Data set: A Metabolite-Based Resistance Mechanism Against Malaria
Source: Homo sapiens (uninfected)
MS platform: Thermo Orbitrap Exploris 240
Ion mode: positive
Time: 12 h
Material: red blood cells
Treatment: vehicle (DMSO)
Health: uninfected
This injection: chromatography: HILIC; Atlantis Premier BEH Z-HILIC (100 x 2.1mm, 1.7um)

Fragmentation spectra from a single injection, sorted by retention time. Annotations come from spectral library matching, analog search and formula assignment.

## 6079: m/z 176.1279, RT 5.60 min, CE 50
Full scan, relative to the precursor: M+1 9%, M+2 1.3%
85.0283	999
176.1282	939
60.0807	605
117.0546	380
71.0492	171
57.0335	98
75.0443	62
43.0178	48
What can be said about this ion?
Composition C8H18NO3+; not identified further. Confidence 1.00.
Fragment ions: 176.1282 C8H18NO3+ precursor; 117.0546 C5H9O3+ loss of C3H9N; 85.0283 C4H5O2+ loss of C4H13NO; 75.0443 C3H7O2+; 71.0492 C4H7O+; 60.0807 C3H10N+; 57.0335 C3H5O+; 43.0178 C2H3O+

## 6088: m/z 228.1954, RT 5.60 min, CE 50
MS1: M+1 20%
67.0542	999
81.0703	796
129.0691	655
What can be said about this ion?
Composition C13H26NO2+; not identified further. Confidence 1.00.
Fragment ions: 81.0703 C6H9+; 67.0542 C5H7+

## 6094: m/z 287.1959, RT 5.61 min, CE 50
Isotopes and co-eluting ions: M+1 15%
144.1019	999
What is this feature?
Composition C14H27N2O4+; not identified further. Class: Carboxylic acids and derivatives. Confidence 0.95.
Fragment ions: 144.1019 C7H14NO2+

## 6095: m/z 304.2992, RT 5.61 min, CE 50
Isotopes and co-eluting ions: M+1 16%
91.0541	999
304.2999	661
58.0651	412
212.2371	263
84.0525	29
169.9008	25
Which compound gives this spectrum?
Benzododecinium, CCCCCCCCCCCC[N+](C)(C)Cc1ccccc1 or a close isomer (C21H38N, [M]+). Class: Benzene and substituted derivatives. Confidence 0.97.
Ranked candidates for C21H38N [M]+: Benzododecinium, CCCCCCCCCCCC[N+](C)(C)Cc1ccccc1 (97%); none of these (3%)
Fragment ions: 304.2999 C21H38N+ precursor; 212.2371 C14H30N+ loss of C7H8; 91.0541 C7H7+; 58.0651 C3H8N+

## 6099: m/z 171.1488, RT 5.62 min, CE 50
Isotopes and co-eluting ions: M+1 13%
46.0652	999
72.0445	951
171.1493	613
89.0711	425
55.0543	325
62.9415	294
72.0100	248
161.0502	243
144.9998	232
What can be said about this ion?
Ion C9H19N2O+, likely [M+H]+ of C9H18N2O; structure open. Class: Organic carbonic acids and derivatives. Confidence 0.96.
Ranked candidates for C9H18N2O [M+H]+: 3-Cyclohexyl-1,1-dimethylurea, CN(C)C(=O)NC1CCCCC1 (30%); none of these (70%)
Fragment ions: 171.1493 C9H19N2O+ precursor; 89.0711 C3H9N2O+ loss of C6H10; 72.0445 C3H6NO+ loss of C6H13N; 55.0543 C4H7+; 46.0652 C2H8N+

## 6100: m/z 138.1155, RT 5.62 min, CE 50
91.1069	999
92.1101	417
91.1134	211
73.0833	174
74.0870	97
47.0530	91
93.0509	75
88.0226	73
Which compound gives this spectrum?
Unassigned.

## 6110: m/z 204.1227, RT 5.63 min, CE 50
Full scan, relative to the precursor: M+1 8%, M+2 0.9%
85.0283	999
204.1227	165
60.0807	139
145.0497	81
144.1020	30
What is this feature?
Composition C9H18NO4+; not identified further. Class: Carboxylic acids and derivatives. Confidence 1.00.
Fragment ions: 204.1227 C9H18NO4+ precursor; 145.0497 C6H9O4+ loss of C3H9N; 85.0283 C4H5O2+; 60.0807 C3H10N+

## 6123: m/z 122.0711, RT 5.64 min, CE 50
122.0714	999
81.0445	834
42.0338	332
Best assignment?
Composition C6H8N3+; not identified further. Confidence 1.00.
Fragment ions: 122.0714 C6H8N3+ precursor; 81.0445 C4H5N2+ loss of C2H3N; 42.0338 C2H4N+ loss of C4H4N2

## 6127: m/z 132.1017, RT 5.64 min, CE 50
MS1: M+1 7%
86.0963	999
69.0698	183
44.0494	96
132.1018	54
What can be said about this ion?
Composition C6H14NO2+; not identified further. Class: Carboxylic acids and derivatives. Confidence 1.00.
Fragment ions: 132.1018 C6H14NO2+ precursor; 86.0963 C5H12N+ loss of CH2O2; 69.0698 C5H9+ loss of CH5NO2; 44.0494 C2H6N+ loss of C4H8O2

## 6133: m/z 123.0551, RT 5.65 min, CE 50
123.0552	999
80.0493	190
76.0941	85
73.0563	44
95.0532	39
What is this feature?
Ion C6H7N2O+, likely [M+H]+ of C6H6N2O; structure open. Confidence 0.95.
Ranked candidates for C6H6N2O [M+H]+: Nicotinamide, NC(=O)c1cccnc1 (43%); Isonicotinamide, NC(=O)c1ccncc1 (7%); 4H-pyrrolo[1,2-e][1,2,5]oxadiazine, C1=NOc2cccn2C1 (4%); none of these (46%)
Fragment ions: 123.0552 C6H7N2O+ precursor; 80.0493 C5H6N+ loss of HNCO

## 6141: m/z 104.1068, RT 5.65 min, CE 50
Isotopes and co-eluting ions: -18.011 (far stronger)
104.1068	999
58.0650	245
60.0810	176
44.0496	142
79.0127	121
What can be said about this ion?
Composition C5H14NO+; not identified further. Class: Organonitrogen compounds. Confidence 1.00.
Fragment ions: 104.1068 C5H14NO+ precursor; 60.0810 C3H10N+ loss of C2H4O; 58.0650 C3H8N+ loss of C2H6O; 44.0496 C2H6N+ loss of C3H8O

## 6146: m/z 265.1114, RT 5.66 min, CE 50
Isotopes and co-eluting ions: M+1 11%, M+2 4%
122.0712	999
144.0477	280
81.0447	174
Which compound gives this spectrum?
[M]+, C12H17N4OS, Cc1ncc(C[n+]2csc(CCO)c2C)c(=N)[nH]1, Thiamine [level 2]. Class: Organoheterocyclic compounds > Diazines.
Fragment ions: 144.0477 C6H10NOS+; 122.0712 C6H8N3+ from *Cc1cnc(C)[nH]c1=N; 81.0447 C4H5N2+

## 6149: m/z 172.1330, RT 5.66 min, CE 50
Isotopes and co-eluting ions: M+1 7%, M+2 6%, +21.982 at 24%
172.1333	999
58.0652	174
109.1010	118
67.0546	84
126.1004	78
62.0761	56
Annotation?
Composition C9H18NO2+; not identified further. Confidence 0.99.
Fragment ions: 172.1333 C9H18NO2+ precursor; 109.1010 C8H13+ loss of CH5NO2; 67.0546 C5H7+; 58.0652 C3H8N+

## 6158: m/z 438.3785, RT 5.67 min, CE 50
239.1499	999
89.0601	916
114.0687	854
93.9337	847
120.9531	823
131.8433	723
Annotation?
Unassigned.

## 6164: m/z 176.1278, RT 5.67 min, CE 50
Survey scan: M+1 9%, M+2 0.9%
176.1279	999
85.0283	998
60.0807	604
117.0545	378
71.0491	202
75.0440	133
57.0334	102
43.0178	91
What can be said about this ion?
Composition C8H18NO3+; not identified further. Confidence 1.00.
Fragment ions: 176.1279 C8H18NO3+ precursor; 117.0545 C5H9O3+ loss of C3H9N; 85.0283 C4H5O2+ loss of C4H13NO; 75.0440 C3H7O2+; 71.0491 C4H7O+; 60.0807 C3H10N+; 57.0334 C3H5O+; 43.0178 C2H3O+

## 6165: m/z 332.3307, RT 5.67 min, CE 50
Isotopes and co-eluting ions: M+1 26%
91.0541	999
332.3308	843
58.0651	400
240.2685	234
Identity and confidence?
Composition C23H42N+; not identified further. Class: Benzene and substituted derivatives. Confidence 1.00.
Fragment ions: 332.3308 C23H42N+ precursor; 240.2685 C16H34N+ loss of C7H8; 91.0541 C7H7+; 58.0651 C3H8N+

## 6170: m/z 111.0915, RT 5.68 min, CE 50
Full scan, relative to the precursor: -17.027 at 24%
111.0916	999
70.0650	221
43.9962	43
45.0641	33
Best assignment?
Composition C6H11N2+; not identified further. Confidence 0.99.
Fragment ions: 111.0916 C6H11N2+ precursor; 70.0650 C4H8N+ loss of C2H3N

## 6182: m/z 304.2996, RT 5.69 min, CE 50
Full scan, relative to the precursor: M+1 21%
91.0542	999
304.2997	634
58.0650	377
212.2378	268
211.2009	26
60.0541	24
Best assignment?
Composition C21H38N+; not identified further. Class: Benzene and substituted derivatives. Confidence 1.00.
Fragment ions: 304.2997 C21H38N+ precursor; 212.2378 C14H30N+ loss of C7H8; 91.0542 C7H7+; 58.0650 C3H8N+

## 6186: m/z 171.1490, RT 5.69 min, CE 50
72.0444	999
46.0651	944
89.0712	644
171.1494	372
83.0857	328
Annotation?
3-Cyclohexyl-1,1-dimethylurea, CN(C)C(=O)NC1CCCCC1; C9H18N2O, [M+H]+. No standard was run. Class: Organic carbonic acids and derivatives. Confidence 0.92.
Ranked candidates for C9H18N2O [M+H]+: 3-Cyclohexyl-1,1-dimethylurea, CN(C)C(=O)NC1CCCCC1 (92%); none of these (8%)
Fragment ions: 171.1494 C9H19N2O+ precursor; 89.0712 C3H9N2O+ loss of C6H10; 83.0857 C6H11+ from *C1CCCCC1; 72.0444 C3H6NO+ loss of C6H13N; 46.0651 C2H8N+

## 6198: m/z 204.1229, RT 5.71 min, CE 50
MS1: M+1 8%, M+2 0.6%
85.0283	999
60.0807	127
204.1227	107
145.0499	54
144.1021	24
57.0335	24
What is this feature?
Level 2: Acetylcarnitine | C9H17NO4 | [M+H]+ | CC(=O)OC(CC(=O)[O-])C[N+](C)(C)C. Class: Fatty Acyls.
Fragment ions: 204.1227 C9H18NO4+ precursor; 145.0499 C6H9O4+ loss of C3H9N; 144.1021 C7H14NO2+ loss of C2H4O2; 85.0283 C4H5O2+ acylcarnitine marker; 60.0807 C3H10N+ protonated trimethylamine; 57.0335 C3H5O+
